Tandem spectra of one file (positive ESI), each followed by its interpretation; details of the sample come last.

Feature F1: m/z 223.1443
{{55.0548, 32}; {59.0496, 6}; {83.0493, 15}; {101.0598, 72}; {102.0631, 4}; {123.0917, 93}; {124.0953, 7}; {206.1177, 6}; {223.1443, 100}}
Ion formula probably C12H19N2O2+. Elutes at 0.6 min.
Annotated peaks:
- m/z 55.0548 C4H7+ loss of C8H12N2O2
- m/z 59.0496 C3H7O+ loss of C9H12N2O
- m/z 83.0493 C5H7O+ loss of C7H12N2O
- m/z 101.0598 C5H9O2+ loss of C7H10N2
- m/z 123.0917 C7H11N2+ loss of C5H8O2
- m/z 206.1177 C12H16NO2+ loss of NH3
- m/z 223.1443 C12H19N2O2+ precursor

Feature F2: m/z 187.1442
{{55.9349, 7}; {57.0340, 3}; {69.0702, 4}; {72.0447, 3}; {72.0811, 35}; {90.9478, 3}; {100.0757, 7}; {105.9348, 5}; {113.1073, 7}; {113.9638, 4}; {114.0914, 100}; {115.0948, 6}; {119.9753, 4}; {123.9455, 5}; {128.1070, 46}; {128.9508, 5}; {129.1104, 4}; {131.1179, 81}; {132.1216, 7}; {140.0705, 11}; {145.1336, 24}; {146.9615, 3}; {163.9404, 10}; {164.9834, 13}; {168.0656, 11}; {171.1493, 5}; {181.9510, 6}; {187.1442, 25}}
Likely formula C9H18N2O2 ([M+H]+, ion C9H19N2O2+). Likely class: Carboxylic acids and derivatives. Elutes at 0.8 min.
Ranked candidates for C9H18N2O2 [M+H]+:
- N-(4-acetamidobutyl)propanamide, CCC(=O)NCCCCNC(C)=O (in silico) (0.23)
- other (0.77)
Annotated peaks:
- m/z 69.0702 C5H9+ loss of C4H10N2O2
- m/z 72.0811 C4H10N+ loss of C5H9NO2
- m/z 100.0757 C5H10NO+ loss of C4H9NO
- m/z 113.1073 C6H13N2+ loss of C3H6O2
- m/z 114.0914 C6H12NO+ loss of C3H7NO
- m/z 128.1070 C7H14NO+ loss of C2H5NO
- m/z 131.1179 C6H15N2O+ loss of C3H4O
- m/z 145.1336 C7H17N2O+ loss of C2H2O
- m/z 187.1442 C9H19N2O2+ precursor

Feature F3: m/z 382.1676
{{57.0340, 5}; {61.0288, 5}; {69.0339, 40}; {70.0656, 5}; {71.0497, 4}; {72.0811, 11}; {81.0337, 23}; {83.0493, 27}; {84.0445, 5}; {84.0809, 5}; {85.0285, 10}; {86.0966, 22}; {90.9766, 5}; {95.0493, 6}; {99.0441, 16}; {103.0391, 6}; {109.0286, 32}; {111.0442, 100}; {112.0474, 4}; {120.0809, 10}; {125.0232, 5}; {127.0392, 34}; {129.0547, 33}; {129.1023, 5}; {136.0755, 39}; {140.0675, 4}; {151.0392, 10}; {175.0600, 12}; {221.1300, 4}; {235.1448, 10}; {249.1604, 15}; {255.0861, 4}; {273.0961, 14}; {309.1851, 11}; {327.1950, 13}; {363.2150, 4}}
Ion formula C15H28NO10+; adduct and structure open. Elutes at 0.8 min.
Annotated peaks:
- m/z 57.0340 C3H5O+
- m/z 61.0288 C2H5O2+
- m/z 69.0339 C4H5O+
- m/z 81.0337 C5H5O+
- m/z 83.0493 C5H7O+
- m/z 85.0285 C4H5O2+
- m/z 95.0493 C6H7O+
- m/z 99.0441 C5H7O2+
- m/z 103.0391 C4H7O3+
- m/z 109.0286 C6H5O2+
- m/z 111.0442 C6H7O2+
- m/z 125.0232 C6H5O3+
- m/z 127.0392 C6H7O3+
- m/z 129.0547 C6H9O3+
- m/z 151.0392 C8H7O3+
- m/z 175.0600 C7H11O5+
- m/z 273.0961 C12H17O7+ loss of C3H11NO3

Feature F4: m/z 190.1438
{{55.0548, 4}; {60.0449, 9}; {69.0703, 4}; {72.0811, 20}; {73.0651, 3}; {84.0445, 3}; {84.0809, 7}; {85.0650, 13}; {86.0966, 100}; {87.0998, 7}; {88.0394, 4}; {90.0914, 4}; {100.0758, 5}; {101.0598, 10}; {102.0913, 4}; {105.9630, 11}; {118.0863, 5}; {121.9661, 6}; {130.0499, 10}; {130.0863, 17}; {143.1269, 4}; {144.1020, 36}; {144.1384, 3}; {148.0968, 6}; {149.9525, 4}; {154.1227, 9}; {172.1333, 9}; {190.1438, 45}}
Likely formula C9H19NO3 ([M+H]+, ion C9H20NO3+). Elutes at 0.4 min.
Ranked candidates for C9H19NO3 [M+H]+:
- CC(C)CC(NC(C)CO)C(=O)O (0.14)
- other (0.86)
Annotated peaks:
- m/z 55.0548 C4H7+ loss of C5H13NO3
- m/z 60.0449 C2H6NO+ loss of C7H14O2
- m/z 72.0811 C4H10N+ loss of C5H10O3
- m/z 84.0809 C5H10N+ loss of C4H10O3
- m/z 85.0650 C5H9O+ loss of C4H11NO2
- m/z 86.0966 C5H12N+ loss of C4H8O3
- m/z 90.0914 C4H12NO+ loss of C5H8O2
- m/z 100.0758 C5H10NO+ loss of C4H10O2
- m/z 101.0598 C5H9O2+ loss of C4H11NO
- m/z 118.0863 C5H12NO2+ loss of C4H8O
- m/z 130.0863 C6H12NO2+ loss of C3H8O
- m/z 144.1020 C7H14NO2+ loss of C2H6O
- m/z 148.0968 C6H14NO3+ loss of C3H6
- m/z 154.1227 C9H16NO+ loss of 2 H2O
- m/z 172.1333 C9H18NO2+ loss of H2O
- m/z 190.1438 C9H20NO3+ precursor

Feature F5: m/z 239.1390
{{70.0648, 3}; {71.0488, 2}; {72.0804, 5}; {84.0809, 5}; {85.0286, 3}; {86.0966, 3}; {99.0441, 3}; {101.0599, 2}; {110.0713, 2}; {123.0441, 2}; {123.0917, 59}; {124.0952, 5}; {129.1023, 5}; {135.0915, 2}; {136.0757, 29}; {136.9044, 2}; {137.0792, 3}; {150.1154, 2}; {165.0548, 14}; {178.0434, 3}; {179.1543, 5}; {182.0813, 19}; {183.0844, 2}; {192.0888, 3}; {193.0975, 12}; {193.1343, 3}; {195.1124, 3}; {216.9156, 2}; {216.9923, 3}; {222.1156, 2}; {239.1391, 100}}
Ion formula C12H19N2O3+; adduct and structure open. Elutes at 0.5 min.
Annotated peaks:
- m/z 70.0648 C4H8N+ loss of C8H11NO3
- m/z 71.0488 C4H7O+ loss of C8H12N2O2
- m/z 72.0804 C4H10N+ loss of C8H9NO3
- m/z 84.0809 C5H10N+ loss of C7H9NO3
- m/z 85.0286 C4H5O2+ loss of C8H14N2O
- m/z 86.0966 C5H12N+ loss of C7H7NO3
- m/z 99.0441 C5H7O2+ loss of C7H12N2O
- m/z 123.0917 C7H11N2+ loss of C5H8O3
- m/z 129.1023 C6H13N2O+ loss of C6H6O2
- m/z 136.0757 C8H10NO+ loss of C4H9NO2
- m/z 165.0548 C9H9O3+ loss of C3H10N2
- m/z 182.0813 C9H12NO3+ loss of C3H7N
- m/z 193.0975 C10H13N2O2+ loss of C2H6O
- m/z 193.1343 C11H17N2O+ loss of CH2O2
- m/z 195.1124 C10H15N2O2+ loss of C2H4O
- m/z 239.1391 C12H19N2O3+ precursor

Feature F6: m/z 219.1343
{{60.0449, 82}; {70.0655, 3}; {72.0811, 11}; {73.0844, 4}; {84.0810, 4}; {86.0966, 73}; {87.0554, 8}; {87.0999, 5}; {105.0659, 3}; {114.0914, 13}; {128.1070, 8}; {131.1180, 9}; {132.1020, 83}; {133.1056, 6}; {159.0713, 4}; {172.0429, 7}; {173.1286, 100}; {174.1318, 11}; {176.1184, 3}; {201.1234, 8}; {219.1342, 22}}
[M+H]+ of Serylleucine (C9H18N2O4); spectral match. CC(C)CC(NC(=O)C(N)CO)C(=O)O Could also be Ser-Ile (CCC(C)C(NC(=O)C(N)CO)C(=O)O). (Organic acids and derivatives > Carboxylic acids and derivatives). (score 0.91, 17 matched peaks). Elutes at 0.6 min.
Annotated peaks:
- m/z 60.0449 C2H6NO+ loss of C7H13NO3
- m/z 70.0655 C4H8N+ loss of C5H11NO4
- m/z 72.0811 C4H10N+ loss of C5H9NO4
- m/z 84.0810 C5H10N+ loss of C4H9NO4
- m/z 86.0966 C5H12N+ loss of C4H7NO4
- m/z 87.0554 C3H7N2O+ loss of C6H12O3
- m/z 105.0659 C3H9N2O2+ loss of C6H10O2
- m/z 128.1070 C7H14NO+ loss of C2H5NO3
- m/z 132.1020 C6H14NO2+ loss of C3H5NO2
- m/z 173.1286 C8H17N2O2+ loss of CH2O2
- m/z 201.1234 C9H17N2O3+ loss of H2O
- m/z 219.1342 C9H19N2O4+ precursor

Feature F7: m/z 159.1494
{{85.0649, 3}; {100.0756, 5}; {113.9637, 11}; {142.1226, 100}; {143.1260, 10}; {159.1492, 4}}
Ion formula C8H19N2O+; adduct and structure open. Elutes at 0.6 min.
Annotated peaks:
- m/z 100.0756 C5H10NO+ loss of C3H9N
- m/z 142.1226 C8H16NO+ loss of NH3
- m/z 159.1492 C8H19N2O+ precursor

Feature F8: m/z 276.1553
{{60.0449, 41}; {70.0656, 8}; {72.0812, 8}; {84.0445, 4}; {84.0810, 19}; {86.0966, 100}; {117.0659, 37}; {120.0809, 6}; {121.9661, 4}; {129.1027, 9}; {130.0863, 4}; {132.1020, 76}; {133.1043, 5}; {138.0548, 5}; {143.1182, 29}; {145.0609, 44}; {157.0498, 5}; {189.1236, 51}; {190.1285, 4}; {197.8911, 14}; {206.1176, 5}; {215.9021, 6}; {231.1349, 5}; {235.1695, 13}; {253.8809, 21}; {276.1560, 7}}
Likely formula C11H21N3O5 ([M+H]+, ion C11H22N3O5+). Likely class: Carboxylic acids and derivatives. Elutes at 0.9 min.
Ranked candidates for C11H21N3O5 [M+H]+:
- Ser-Gly-Leu, CC(C)CC(NC(=O)CNC(=O)C(N)CO)C(=O)O (0.45)
- Ser-Gly-Ile, CCC(C)C(NC(=O)CNC(=O)C(N)CO)C(=O)O (0.05)
- other (0.50)
Annotated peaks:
- m/z 60.0449 C2H6NO+
- m/z 70.0656 C4H8N+
- m/z 72.0812 C4H10N+
- m/z 84.0445 C4H6NO+ loss of C7H16N2O4
- m/z 84.0810 C5H10N+ loss of C6H12N2O5
- m/z 86.0966 C5H12N+ loss of C6H10N2O5
- m/z 117.0659 C4H9N2O2+ loss of C7H13NO3
- m/z 120.0809 C8H10N+ loss of C3H12N2O5
- m/z 129.1027 C6H13N2O+ loss of C5H9NO4
- m/z 130.0863 C6H12NO2+ loss of C5H10N2O3
- m/z 132.1020 C6H14NO2+ loss of C5H8N2O3
- m/z 138.0548 C7H8NO2+ loss of C4H14N2O3
- m/z 143.1182 C7H15N2O+ loss of C4H7NO4
- m/z 145.0609 C5H9N2O3+ loss of C6H13NO2
- m/z 157.0498 C7H9O4+ loss of C4H13N3O
- m/z 189.1236 C8H17N2O3+ loss of C3H5NO2
- m/z 231.1349 C10H19N2O4+ loss of CH3NO
- m/z 276.1560 C11H22N3O5+ precursor

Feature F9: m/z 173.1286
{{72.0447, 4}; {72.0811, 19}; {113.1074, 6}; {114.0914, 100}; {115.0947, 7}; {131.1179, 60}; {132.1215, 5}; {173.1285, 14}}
[M+H]+ of N-(4-acetamidobutyl)acetamide (C8H16N2O2); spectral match. CC(=O)NCCCCNC(C)=O. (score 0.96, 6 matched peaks) Co-elutes with F6, which gives this ion as a fragment: possibly formed in the source. Elutes at 0.5 min.
Annotated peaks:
- m/z 72.0447 C3H6NO+ loss of C5H11NO
- m/z 72.0811 C4H10N+ loss of C4H7NO2
- m/z 113.1074 C6H13N2+ loss of C2H4O2
- m/z 114.0914 C6H12NO+ (piece *CCCCNC(C)=O)
- m/z 131.1179 C6H15N2O+ loss of C2H2O
- m/z 173.1285 C8H17N2O2+ precursor

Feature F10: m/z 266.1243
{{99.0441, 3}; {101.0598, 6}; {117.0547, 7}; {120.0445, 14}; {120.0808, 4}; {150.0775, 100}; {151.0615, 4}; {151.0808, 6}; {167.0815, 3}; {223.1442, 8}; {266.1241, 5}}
Likely formula C11H15N5O3 ([M+H]+, ion C11H16N5O3+). Elutes at 0.6 min.
Ranked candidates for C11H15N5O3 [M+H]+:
- N6-Methyl-deoxyadenosine, CNc1ncnc2c1ncn2C1CC(O)C(CO)O1 (0.14)
- other (0.86)
Annotated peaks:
- m/z 101.0598 C5H9O2+ loss of C6H7N5O
- m/z 117.0547 C5H9O3+ loss of C6H7N5
- m/z 120.0445 C7H6NO+ loss of C4H10N4O2
- m/z 150.0775 C6H8N5+ loss of C5H8O3
- m/z 151.0615 C6H7N4O+ loss of C5H9NO2
- m/z 266.1241 C11H16N5O3+ precursor

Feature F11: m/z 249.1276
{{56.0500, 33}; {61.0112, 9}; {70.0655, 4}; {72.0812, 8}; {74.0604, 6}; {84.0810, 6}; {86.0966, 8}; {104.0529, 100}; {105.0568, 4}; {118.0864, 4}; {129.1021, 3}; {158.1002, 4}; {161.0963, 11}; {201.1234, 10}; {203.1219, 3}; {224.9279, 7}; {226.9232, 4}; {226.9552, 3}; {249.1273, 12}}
Neutral formula C10H20N2O3S ([M+H]+); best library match met-val, SMILES CSCCC(N)C(=O)NC(C(=O)O)C(C)C. Compound class: Organic acids and derivatives > Carboxylic acids and derivatives. Elutes at 0.7 min.
Annotated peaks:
- m/z 56.0500 C3H6N+ loss of C7H15NO3S
- m/z 61.0112 C2H5S+ loss of C8H16N2O3
- m/z 70.0655 C4H8N+ loss of C6H13NO3S
- m/z 72.0812 C4H10N+ valine immonium
- m/z 74.0604 C3H8NO+ loss of C7H13NO2S
- m/z 84.0810 C5H10N+ loss of C5H11NO3S
- m/z 86.0966 C5H12N+ loss of C5H9NO3S
- m/z 104.0529 C4H10NS+ (piece *C(N)CCSC)
- m/z 118.0864 C5H12NO2+ (piece *NC(C(=O)O)C(C)C)
- m/z 129.1021 C6H13N2O+ loss of C4H8O2S
- m/z 158.1002 C8H16NS+ loss of C2H5NO3
- m/z 201.1234 C9H17N2O3+ loss of CH4S
- m/z 203.1219 C9H19N2OS+ loss of CH2O2
- m/z 249.1273 C10H21N2O3S+ precursor

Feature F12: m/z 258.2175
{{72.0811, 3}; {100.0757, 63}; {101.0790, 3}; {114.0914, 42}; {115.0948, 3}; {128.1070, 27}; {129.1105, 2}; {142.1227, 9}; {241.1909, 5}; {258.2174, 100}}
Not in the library, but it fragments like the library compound (CCCC(=O)NCCCCNCCCN) offset by +42.0106 = +C2H2O. That gives C13H27N3O2 ([M+H]+). The formula is firmer than the structure. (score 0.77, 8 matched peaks). Elutes at 0.6 min.
Annotated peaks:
- m/z 72.0811 C4H10N+ loss of C9H18N2O2
- m/z 100.0757 C5H10NO+ loss of C8H18N2O
- m/z 114.0914 C6H12NO+ loss of C7H16N2O
- m/z 128.1070 C7H14NO+ loss of C6H14N2O
- m/z 142.1227 C8H16NO+ loss of C5H12N2O
- m/z 241.1909 C13H25N2O2+ loss of NH3
- m/z 258.2174 C13H28N3O2+ precursor

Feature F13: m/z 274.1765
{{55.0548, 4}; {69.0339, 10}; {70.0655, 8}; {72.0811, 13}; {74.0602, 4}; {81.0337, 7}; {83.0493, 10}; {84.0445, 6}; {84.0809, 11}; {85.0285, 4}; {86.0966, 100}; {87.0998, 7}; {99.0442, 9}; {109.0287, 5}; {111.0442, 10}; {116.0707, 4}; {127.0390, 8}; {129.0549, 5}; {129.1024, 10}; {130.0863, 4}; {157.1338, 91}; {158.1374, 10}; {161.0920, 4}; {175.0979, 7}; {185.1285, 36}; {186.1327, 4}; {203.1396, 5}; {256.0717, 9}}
Likely formula C12H23N3O4 ([M+H]+, ion C12H24N3O4+). Likely class: Polypeptides. Elutes at 0.6 min.
Ranked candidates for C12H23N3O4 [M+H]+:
- Ile-Ala-Ala, CCC(C)C(N)C(=O)NC(C)C(=O)NC(C)C(=O)O (0.15)
- Leu-Ala-Ala, CC(C)CC(N)C(=O)NC(C)C(=O)NC(C)C(=O)O (0.11)
- other (0.74)
Annotated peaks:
- m/z 69.0339 C4H5O+
- m/z 70.0655 C4H8N+
- m/z 72.0811 C4H10N+
- m/z 74.0602 C3H8NO+
- m/z 81.0337 C5H5O+ loss of C7H19N3O3
- m/z 83.0493 C5H7O+ loss of C7H17N3O3
- m/z 84.0445 C4H6NO+ loss of C8H18N2O3
- m/z 84.0809 C5H10N+ loss of C7H14N2O4
- m/z 85.0285 C4H5O2+ loss of C8H19N3O2
- m/z 86.0966 C5H12N+ loss of C7H12N2O4
- m/z 99.0442 C5H7O2+ loss of C7H17N3O2
- m/z 109.0287 C6H5O2+ loss of C6H19N3O2
- m/z 111.0442 C6H7O2+ loss of C6H17N3O2
- m/z 116.0707 C5H10NO2+ loss of C7H14N2O2
- m/z 127.0390 C6H7O3+ loss of C6H17N3O
- m/z 129.0549 C6H9O3+ loss of C6H15N3O
- m/z 129.1024 C6H13N2O+ loss of C6H11NO3
- m/z 157.1338 C8H17N2O+ loss of C4H7NO3
- m/z 161.0920 C6H13N2O3+ loss of C6H11NO
- m/z 185.1285 C9H17N2O2+ loss of C3H7NO2
- m/z 203.1396 C9H19N2O3+ loss of C3H5NO

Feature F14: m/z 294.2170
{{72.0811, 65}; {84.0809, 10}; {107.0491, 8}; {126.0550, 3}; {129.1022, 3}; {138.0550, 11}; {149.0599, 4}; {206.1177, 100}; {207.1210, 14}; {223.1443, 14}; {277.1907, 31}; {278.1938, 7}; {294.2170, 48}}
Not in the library, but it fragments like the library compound (NCCCCNCCCNC(=O)C=Cc1ccccc1) offset by +18.0106 = +H2O. That gives C16H28N3O2+. Reads as water added: a hydrated form, or a less dehydrated ion of the same compound. The link is tentative. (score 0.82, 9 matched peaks). Elutes at 0.4 min.
Annotated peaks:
- m/z 72.0811 C4H10N+
- m/z 149.0599 C9H9O2+ loss of C7H19N3
- m/z 206.1177 C12H16NO2+ loss of C4H12N2
- m/z 223.1443 C12H19N2O2+ loss of C4H9N
- m/z 277.1907 C16H25N2O2+ loss of NH3
- m/z 294.2170 C16H28N3O2+ precursor

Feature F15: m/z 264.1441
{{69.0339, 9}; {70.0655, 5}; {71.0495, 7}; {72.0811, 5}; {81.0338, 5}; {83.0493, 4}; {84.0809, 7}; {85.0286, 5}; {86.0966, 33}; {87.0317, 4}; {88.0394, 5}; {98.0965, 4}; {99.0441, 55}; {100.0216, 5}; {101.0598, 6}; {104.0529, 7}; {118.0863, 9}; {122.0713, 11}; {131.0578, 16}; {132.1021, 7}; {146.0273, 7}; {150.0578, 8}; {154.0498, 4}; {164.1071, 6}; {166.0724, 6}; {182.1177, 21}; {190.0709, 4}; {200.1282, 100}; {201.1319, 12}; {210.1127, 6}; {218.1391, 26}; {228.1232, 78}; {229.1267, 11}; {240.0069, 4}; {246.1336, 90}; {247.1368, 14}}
Likely formula C11H21NO6 ([M+H]+, ion C11H22NO6+). Likely class: Carboxylic acids and derivatives. Elutes at 0.4 min.
Ranked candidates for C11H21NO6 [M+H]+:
- CC(C)CC(NCC(=O)C(O)C(O)CO)C(=O)O (0.19)
- CC(C)CC(NCC1(O)OCC(O)C1O)C(=O)O (in silico) (0.06)
- other (0.75)
Annotated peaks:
- m/z 69.0339 C4H5O+ loss of C7H17NO5
- m/z 70.0655 C4H8N+ loss of C7H14O6
- m/z 71.0495 C4H7O+ loss of C7H15NO5
- m/z 72.0811 C4H10N+ loss of C7H12O6
- m/z 81.0338 C5H5O+ loss of C6H17NO5
- m/z 83.0493 C5H7O+ loss of C6H15NO5
- m/z 84.0809 C5H10N+ loss of C6H12O6
- m/z 85.0286 C4H5O2+ loss of C7H17NO4
- m/z 86.0966 C5H12N+ loss of C6H10O6
- m/z 88.0394 C3H6NO2+ loss of C8H16O4
- m/z 98.0965 C6H12N+ loss of C5H10O6
- m/z 99.0441 C5H7O2+ loss of C6H15NO4
- m/z 101.0598 C5H9O2+ loss of C6H13NO4
- m/z 118.0863 C5H12NO2+ loss of C6H10O4
- m/z 132.1021 C6H14NO2+ loss of C5H8O4
- m/z 164.1071 C10H14NO+ loss of CH8O5
- m/z 182.1177 C10H16NO2+ loss of CH6O4
- m/z 190.0709 C7H12NO5+ loss of C4H10O
- m/z 200.1282 C10H18NO3+ loss of CH2O2 + H2O
- m/z 210.1127 C11H16NO3+ loss of 3 H2O
- m/z 218.1391 C10H20NO4+ loss of CH2O2
- m/z 228.1232 C11H18NO4+ loss of 2 H2O
- m/z 246.1336 C11H20NO5+ loss of H2O

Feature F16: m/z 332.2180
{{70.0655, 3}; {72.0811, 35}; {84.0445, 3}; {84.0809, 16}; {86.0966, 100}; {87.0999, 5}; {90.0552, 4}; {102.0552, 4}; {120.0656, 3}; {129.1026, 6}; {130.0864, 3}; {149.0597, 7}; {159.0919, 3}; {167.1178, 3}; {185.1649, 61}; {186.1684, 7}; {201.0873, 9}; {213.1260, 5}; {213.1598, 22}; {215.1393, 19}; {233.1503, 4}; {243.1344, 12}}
Likely formula C15H29N3O5 ([M+H]+, ion C15H30N3O5+). Elutes at 0.8 min.
Annotated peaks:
- m/z 72.0811 C4H10N+
- m/z 84.0809 C5H10N+
- m/z 86.0966 C5H12N+
- m/z 102.0552 C4H8NO2+
- m/z 129.1026 C6H13N2O+
- m/z 149.0597 C9H9O2+ loss of C6H21N3O3
- m/z 185.1649 C10H21N2O+ loss of C5H9NO4
- m/z 201.0873 C8H13N2O4+ loss of C7H17NO
- m/z 213.1598 C11H21N2O2+ loss of C4H9NO3
- m/z 215.1393 C10H19N2O3+ loss of C5H11NO2
- m/z 243.1344 C11H19N2O4+ loss of C4H11NO

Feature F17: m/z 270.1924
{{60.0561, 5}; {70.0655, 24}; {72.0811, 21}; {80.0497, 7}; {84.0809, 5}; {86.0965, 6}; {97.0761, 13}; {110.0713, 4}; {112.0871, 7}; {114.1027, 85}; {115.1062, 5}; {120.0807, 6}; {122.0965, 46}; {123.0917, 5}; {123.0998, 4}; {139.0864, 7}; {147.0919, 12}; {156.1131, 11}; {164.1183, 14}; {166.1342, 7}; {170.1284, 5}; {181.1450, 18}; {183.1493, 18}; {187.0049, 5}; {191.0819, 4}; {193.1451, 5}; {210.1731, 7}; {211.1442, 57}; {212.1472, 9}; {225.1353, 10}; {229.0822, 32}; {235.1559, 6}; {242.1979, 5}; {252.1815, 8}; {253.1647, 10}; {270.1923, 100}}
Ion formula probably C12H24N5O2+. Elutes at 0.9 min.
Ranked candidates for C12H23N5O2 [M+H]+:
- cyclo(L-Leu-Arg), CC(C)CC1NC(=O)C(CCCNC(=N)N)NC1=O (0.10)
- other (0.90)
Annotated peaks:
- m/z 70.0655 C4H8N+
- m/z 72.0811 C4H10N+ loss of C8H14N4O2
- m/z 80.0497 C5H6N+ loss of C7H18N4O2
- m/z 84.0809 C5H10N+ loss of C7H14N4O2
- m/z 86.0965 C5H12N+ loss of C7H12N4O2
- m/z 97.0761 C5H9N2+ loss of C7H15N3O2
- m/z 110.0713 C5H8N3+ loss of C7H16N2O2
- m/z 112.0871 C5H10N3+ loss of C7H14N2O2
- m/z 114.1027 C5H12N3+ loss of C7H12N2O2
- m/z 120.0807 C8H10N+ loss of C4H14N4O2
- m/z 122.0965 C8H12N+ loss of C4H12N4O2
- m/z 123.0917 C7H11N2+ loss of C5H13N3O2
- m/z 139.0864 C7H11N2O+ loss of C5H13N3O
- m/z 147.0919 C9H11N2+ loss of C3H13N3O2
- m/z 156.1131 C7H14N3O+ loss of C5H10N2O
- m/z 164.1183 C9H14N3+ loss of C3H10N2O2
- m/z 166.1342 C9H16N3+ loss of C3H8N2O2
- m/z 170.1284 C8H16N3O+ loss of C4H8N2O
- m/z 181.1450 C9H17N4+ loss of C3H7NO2
- m/z 183.1493 C10H19N2O+ loss of C2H5N3O
- m/z 193.1451 C10H17N4+ loss of C2H7NO2
- m/z 211.1442 C11H19N2O2+ loss of CH5N3
- m/z 225.1353 C10H17N4O2+ loss of C2H7N
- m/z 235.1559 C12H19N4O+ loss of H2O + NH3
- m/z 242.1979 C11H24N5O+ loss of CO
- m/z 252.1815 C12H22N5O+ loss of H2O
- m/z 253.1647 C12H21N4O2+ loss of NH3
- m/z 270.1923 C12H24N5O2+ precursor

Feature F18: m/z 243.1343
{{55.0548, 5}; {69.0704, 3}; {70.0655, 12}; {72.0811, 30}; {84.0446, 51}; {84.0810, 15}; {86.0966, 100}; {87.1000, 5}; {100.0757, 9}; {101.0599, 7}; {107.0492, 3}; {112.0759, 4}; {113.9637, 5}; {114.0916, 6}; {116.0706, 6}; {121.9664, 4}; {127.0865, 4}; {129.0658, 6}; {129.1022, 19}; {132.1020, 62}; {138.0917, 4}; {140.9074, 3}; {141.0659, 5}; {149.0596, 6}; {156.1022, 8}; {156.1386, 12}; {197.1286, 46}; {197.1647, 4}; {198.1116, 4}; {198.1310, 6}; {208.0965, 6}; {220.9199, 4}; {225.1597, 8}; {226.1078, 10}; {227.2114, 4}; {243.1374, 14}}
Ion formula C11H19N2O4+; adduct and structure open. Elutes at 0.8 min.
Annotated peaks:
- m/z 55.0548 C4H7+ loss of C7H12N2O4
- m/z 70.0655 C4H8N+ loss of C7H11NO4
- m/z 72.0811 C4H10N+ loss of C7H9NO4
- m/z 84.0446 C4H6NO+ loss of C7H13NO3
- m/z 84.0810 C5H10N+ loss of C6H9NO4
- m/z 86.0966 C5H12N+ loss of C6H7NO4
- m/z 100.0757 C5H10NO+ loss of C6H9NO3
- m/z 101.0599 C5H9O2+ loss of C6H10N2O2
- m/z 114.0916 C6H12NO+ loss of C5H7NO3
- m/z 116.0706 C5H10NO2+ loss of C6H9NO2
- m/z 129.0658 C5H9N2O2+ loss of C6H10O2
- m/z 129.1022 C6H13N2O+ loss of C5H6O3
- m/z 132.1020 C6H14NO2+ loss of C5H5NO2
- m/z 138.0917 C8H12NO+ loss of C3H7NO3
- m/z 141.0659 C6H9N2O2+ loss of C5H10O2
- m/z 149.0596 C9H9O2+ loss of C2H10N2O2
- m/z 156.1022 C8H14NO2+ loss of C3H5NO2
- m/z 156.1386 C9H18NO+ loss of C2HNO3
- m/z 197.1286 C10H17N2O2+ loss of CH2O2
- m/z 208.0965 C11H14NO3+ loss of H2O + NH3
- m/z 226.1078 C11H16NO4+ loss of NH3

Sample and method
Sample origin: Rattus norvegicus
Acquired on: Q Exactive
Study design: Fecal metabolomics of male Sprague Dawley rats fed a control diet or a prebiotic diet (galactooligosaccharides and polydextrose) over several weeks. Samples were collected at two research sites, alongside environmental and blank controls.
Material: feces
Data set: ONR RatStudy
Keywords: Sleep Deprivation
